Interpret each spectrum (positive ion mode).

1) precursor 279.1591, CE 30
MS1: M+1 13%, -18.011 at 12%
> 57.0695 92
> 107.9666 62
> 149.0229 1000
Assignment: Composition C16H23O4+; not identified further. Likely class: Benzene and substituted derivatives. (p = 0.96). RT 870 s.
Possible structures for C16H22O4 [M+H]+ (probability): Dibutyl phthalate, CCCCOC(=O)c1ccccc1C(=O)OCCCC, p=0.32 | Diisobutyl phthalate, CC(C)COC(=O)c1ccccc1C(=O)OCC(C)C, p=0.09 | Octyl hydrogen phthalate, CCCCCCCCOC(=O)c1ccccc1C(=O)O, p=0.07 | MEHP, CCCCC(CC)COC(=O)c1ccccc1C(=O)O, p=0.04 | none of these, p=0.48
Annotated peaks: 57.0695 C4H9+ | 149.0229 C8H5O3+

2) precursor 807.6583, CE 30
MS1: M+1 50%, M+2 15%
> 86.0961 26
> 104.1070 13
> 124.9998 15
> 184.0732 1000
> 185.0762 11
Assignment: Composition C44H92N2O8P+; not identified further. Likely class: Glycerophospholipids. (p = 1.00). RT 870 s.
Annotated peaks: 184.0732 C5H15NO4P+

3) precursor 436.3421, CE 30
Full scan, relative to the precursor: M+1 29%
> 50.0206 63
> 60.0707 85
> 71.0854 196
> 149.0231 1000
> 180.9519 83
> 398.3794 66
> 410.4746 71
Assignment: Composition C26H46NO4+; not identified further. (p = 0.95). RT 871 s.
Possible structures for C26H42O4 [M+NH4]+ (probability): Dinonyl phthalate, CCCCCCCCCOC(=O)c1ccccc1C(=O)OCCCCCCCCC, p=0.05 | 2-(6-ethylhexadecan-7-yloxycarbonyl)benzoic acid, CCCCCCCCCC(OC(=O)c1ccccc1C(=O)O)C(CC)CCCCC, p=0.04 | Octyl decyl phthalate, CCCCCCCCCCOC(=O)c1ccccc1C(=O)OCCCCCCCC, p=0.03 | none of these, p=0.88
Annotated peaks: 71.0854 C5H11+ | 149.0231 C8H5O3+

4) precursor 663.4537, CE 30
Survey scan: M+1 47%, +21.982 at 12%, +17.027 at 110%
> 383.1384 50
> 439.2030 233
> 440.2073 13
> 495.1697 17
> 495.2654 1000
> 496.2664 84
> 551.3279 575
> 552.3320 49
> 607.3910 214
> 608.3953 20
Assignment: [M+H]+ of Tris(2,4-di-tert-butylphenyl)phosphate (C42H63O4P); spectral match. c1(C(C)(C)C)cc(C(C)(C)C)ccc1OP(=O)(Oc1ccc(C(C)(C)C)cc1C(C)(C)C)Oc1ccc(C(C)(C)C)cc1C(C)(C)C. Class: Organic acids and derivatives / Organic phosphoric acids and derivatives. RT 871 s.
Annotated peaks: 439.2030 C26H32O4P+ | 495.2654 C30H40O4P+ | 551.3279 C34H48O4P+ | 607.3910 C38H56O4P+ (C4H8 lost)

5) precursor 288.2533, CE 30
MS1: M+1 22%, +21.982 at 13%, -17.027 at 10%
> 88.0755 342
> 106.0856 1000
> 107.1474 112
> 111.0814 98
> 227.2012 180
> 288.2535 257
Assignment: Lauryl diethanolamide, CCCCCCCCCCCC(=O)N(CCO)CCO or a close isomer (C16H33NO3, [M+H]+). Likely class: Fatty Acyls. (p = 0.98). RT 872 s.
Possible structures for C16H33NO3 [M+H]+ (probability): Lauryl diethanolamide, CCCCCCCCCCCC(=O)N(CCO)CCO, p=0.16 | none of these, p=0.84
Annotated peaks: 88.0755 C4H10NO+ | 106.0856 C4H12NO2+ | 288.2535 C16H34NO3+ precursor

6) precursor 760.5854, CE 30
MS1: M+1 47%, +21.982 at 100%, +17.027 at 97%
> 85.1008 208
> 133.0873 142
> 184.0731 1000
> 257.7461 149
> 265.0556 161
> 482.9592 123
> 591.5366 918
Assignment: Level 3: PC 34:1 | C42H82NO8P | [M+H]+. Sum composition; the individual chains are not resolved. RT 872 s.
Annotated peaks: 85.1008 C6H13+ | 184.0731 C5H15NO4P+ | 591.5366 C41H69NO+•

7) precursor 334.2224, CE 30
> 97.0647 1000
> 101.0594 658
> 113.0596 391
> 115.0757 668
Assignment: Composition C16H32NO6+; not identified further. (p = 0.92). RT 872 s.
Annotated peaks: 97.0647 C6H9O+ | 101.0594 C5H9O2+ | 113.0596 C6H9O2+ | 115.0757 C6H11O2+

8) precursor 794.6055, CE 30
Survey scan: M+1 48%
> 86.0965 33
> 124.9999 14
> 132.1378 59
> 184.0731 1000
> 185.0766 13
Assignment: Lipid: PC O-38:5 (C46H84NO7P, [M+H]+). Only the total of carbons and double bonds is known. RT 872 s.
Annotated peaks: 132.1378 C7H18NO+ | 184.0731 C5H15NO4P+

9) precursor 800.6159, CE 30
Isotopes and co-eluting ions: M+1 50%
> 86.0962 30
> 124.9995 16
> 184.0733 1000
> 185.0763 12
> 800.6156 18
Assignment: Likely formula C45H86NO8P ([M+H]+, ion C45H87NO8P+). Likely class: Glycerophospholipids. (p = 0.98). RT 873 s.
Annotated peaks: 184.0733 C5H15NO4P+ | 800.6156 C45H87NO8P+ precursor

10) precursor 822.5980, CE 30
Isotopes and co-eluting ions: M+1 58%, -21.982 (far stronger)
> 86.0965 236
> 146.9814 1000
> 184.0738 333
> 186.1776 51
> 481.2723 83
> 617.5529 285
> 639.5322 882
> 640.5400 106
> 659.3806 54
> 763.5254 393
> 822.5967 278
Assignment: Tentative composition C45H86NNaO8P+. RT 873 s.
Annotated peaks: 86.0965 C5H12N+ | 146.9814 C2H5NaO4P+ | 617.5529 C43H71NO+• | 763.5254 C42H77NaO8P+ (C3H9N lost) | 822.5967 C45H86NNaO8P+ precursor

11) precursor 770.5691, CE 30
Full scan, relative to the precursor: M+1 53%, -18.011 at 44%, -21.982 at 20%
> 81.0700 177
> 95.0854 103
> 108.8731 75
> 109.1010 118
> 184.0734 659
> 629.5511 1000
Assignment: Composition C43H81NO8P+; not identified further. Likely class: Glycerophospholipids. (p = 1.00). RT 873 s.
Annotated peaks: 81.0700 C6H9+ | 95.0854 C7H11+ | 109.1010 C8H13+ | 184.0734 C5H15NO4P+

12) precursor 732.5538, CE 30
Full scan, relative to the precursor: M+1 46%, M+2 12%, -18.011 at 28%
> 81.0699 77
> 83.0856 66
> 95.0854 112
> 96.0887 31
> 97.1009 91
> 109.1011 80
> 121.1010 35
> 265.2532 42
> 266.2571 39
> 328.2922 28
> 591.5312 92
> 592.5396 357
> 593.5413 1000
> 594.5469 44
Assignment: Composition C40H79NO8P+; not identified further. Likely class: Glycerophospholipids. (p = 0.97). RT 873 s.
Annotated peaks: 81.0699 C6H9+ | 83.0856 C6H11+ | 95.0854 C7H11+ | 97.1009 C7H13+ | 109.1011 C8H13+

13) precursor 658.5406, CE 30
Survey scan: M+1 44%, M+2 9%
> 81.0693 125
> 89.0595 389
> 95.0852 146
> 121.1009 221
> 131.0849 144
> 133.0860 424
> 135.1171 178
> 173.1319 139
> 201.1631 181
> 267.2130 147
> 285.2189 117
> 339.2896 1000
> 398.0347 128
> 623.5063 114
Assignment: Likely formula C41H68O5 ([M+NH4]+, ion C41H72NO5+). Likely class: Glycerolipids. (p = 0.94). RT 874 s.
Annotated peaks: 81.0693 C6H9+ | 95.0852 C7H11+ | 121.1009 C9H13+ | 131.0849 C10H11+ | 135.1171 C10H15+ | 173.1319 C13H17+ | 201.1631 C15H21+ | 339.2896 C21H39O3+

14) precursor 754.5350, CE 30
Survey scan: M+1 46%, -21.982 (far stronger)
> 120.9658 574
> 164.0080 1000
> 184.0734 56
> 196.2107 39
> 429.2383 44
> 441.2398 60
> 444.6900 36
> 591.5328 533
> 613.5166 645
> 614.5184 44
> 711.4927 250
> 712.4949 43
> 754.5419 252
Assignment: Composition C40H78NNaO8P+; not identified further. Likely class: Glycerophospholipids. (p = 0.97). RT 875 s.
Annotated peaks: 164.0080 C2H8NNaO4P+ | 429.2383 C22H38O6P+ | 613.5166 C38H70NaO4+ | 711.4927 C38H73NaO8P+ (C2H5N lost) | 754.5419 C40H78NNaO8P+ precursor

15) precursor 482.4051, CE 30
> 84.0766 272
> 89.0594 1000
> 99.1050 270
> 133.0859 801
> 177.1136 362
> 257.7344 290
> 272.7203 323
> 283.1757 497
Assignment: Composition C25H56NO7+; not identified further. Likely class: Organooxygen compounds. (p = 1.00). RT 875 s.

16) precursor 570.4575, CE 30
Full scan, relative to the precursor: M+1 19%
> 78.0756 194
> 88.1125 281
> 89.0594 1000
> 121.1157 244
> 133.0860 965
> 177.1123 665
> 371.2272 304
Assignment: Composition C29H64NO9+; not identified further. Likely class: Organooxygen compounds. (p = 0.97). RT 875 s.
Annotated peaks: 89.0594 C4H9O2+ | 133.0860 C6H13O3+ | 177.1123 C8H17O4+ | 371.2272 C16H35O9+

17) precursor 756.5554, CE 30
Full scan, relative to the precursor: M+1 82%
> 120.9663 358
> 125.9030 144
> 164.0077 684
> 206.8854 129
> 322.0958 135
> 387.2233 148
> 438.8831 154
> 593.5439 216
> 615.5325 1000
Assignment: Fragments are those of a phosphatidylethanolamine. Mass fits PE 37:3, C42H78NO8P, as [M+H]+. RT 877 s.
Annotated peaks: 322.0958 C16H19O5P+• | 615.5325 C40H71O4+

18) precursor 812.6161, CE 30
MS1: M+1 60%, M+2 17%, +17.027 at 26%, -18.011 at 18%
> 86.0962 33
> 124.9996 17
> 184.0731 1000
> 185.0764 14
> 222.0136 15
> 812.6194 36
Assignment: Lipid: PC 38:3 (C46H86NO8P, [M+H]+). RT 877 s.
Annotated peaks: 184.0731 C5H15NO4P+ | 812.6194 C46H87NO8P+ precursor

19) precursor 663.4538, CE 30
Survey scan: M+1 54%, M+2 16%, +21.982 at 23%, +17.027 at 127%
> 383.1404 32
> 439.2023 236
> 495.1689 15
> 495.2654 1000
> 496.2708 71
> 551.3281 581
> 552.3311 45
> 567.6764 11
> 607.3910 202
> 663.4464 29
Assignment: [M+H]+, C42H63O4P, CC(C)(C)c1ccc(OP(=O)(Oc2ccc(C(C)(C)C)cc2C(C)(C)C)Oc2ccc(C(C)(C)C)cc2C(C)(C)C)c(C(C)(C)C)c1, Tris(2,4-di-tert-butylphenyl)phosphate [level 2] Isomers are not excluded. (Organic phosphoric acids and derivatives). RT 877 s.
Annotated peaks: 383.1404 C22H24O4P+ | 439.2023 C26H32O4P+ | 495.2654 C30H40O4P+ | 551.3281 C34H48O4P+ | 607.3910 C38H56O4P+ (C4H8 lost) | 663.4464 C42H64O4P+ precursor

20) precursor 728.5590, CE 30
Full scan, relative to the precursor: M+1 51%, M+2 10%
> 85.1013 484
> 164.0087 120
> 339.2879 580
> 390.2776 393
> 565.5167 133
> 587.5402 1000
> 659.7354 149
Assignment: Likely formula C41H78NO7P ([M+H]+, ion C41H79NO7P+). Likely class: Glycerophospholipids. (p = 0.97). RT 878 s.
Annotated peaks: 85.1013 C6H13+ | 339.2879 C21H39O3+ | 390.2776 C27H36NO+ | 565.5167 C36H69O4+ | 587.5402 C39H71O3+

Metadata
MS platform: Thermo Orbitrap ID-X Tribrid
Study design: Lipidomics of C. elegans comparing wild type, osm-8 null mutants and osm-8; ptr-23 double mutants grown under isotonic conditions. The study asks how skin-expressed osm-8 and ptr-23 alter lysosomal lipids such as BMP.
Run type: pooled QC
Method: positive mode lipidomics, C18
Run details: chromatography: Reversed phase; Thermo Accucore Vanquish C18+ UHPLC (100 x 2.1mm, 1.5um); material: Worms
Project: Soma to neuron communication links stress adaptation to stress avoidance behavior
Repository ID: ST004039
